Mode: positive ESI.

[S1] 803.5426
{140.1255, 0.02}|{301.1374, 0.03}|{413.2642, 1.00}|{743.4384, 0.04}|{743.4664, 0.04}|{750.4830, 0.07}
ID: Composition C48H76NaO8+; not identified further. Retention 482 s.
Annotated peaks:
  413.2642 C24H38NaO4+

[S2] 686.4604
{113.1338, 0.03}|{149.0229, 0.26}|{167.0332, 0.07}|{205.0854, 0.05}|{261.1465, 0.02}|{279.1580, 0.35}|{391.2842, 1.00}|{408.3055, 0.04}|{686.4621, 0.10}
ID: Composition C40H64NO8+; not identified further. Another ion of the same compound would help confirm this. Retention 204 s.
Annotated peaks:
  149.0229 C8H5O3+
  167.0332 C8H7O4+
  205.0854 C12H13O3+
  279.1580 C16H23O4+
  391.2842 C24H39O4+
  686.4621 precursor

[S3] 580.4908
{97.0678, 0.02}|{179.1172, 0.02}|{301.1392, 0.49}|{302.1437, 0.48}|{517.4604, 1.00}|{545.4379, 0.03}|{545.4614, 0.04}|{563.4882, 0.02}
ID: Composition C33H67NNaO5+; not identified further. Another ion of the same compound would help confirm this. Retention 442 s.
Annotated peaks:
  517.4604 C32H62NaO3+ loss of CH5NO2

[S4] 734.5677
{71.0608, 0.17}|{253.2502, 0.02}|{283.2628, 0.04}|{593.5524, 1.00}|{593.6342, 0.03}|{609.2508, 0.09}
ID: PE 35:0, C40H80NO8P, [M+H]+; phosphatidylethanolamine by its class-specific fragments. Retention 455 s.
Annotated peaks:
  283.2628 C18H35O2+
  593.5524 C38H73O4+ loss of C2H8NO4P

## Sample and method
Species: Mus musculus
Material: lipid standards
Strain: C57BL/6
Run type: standard
Title: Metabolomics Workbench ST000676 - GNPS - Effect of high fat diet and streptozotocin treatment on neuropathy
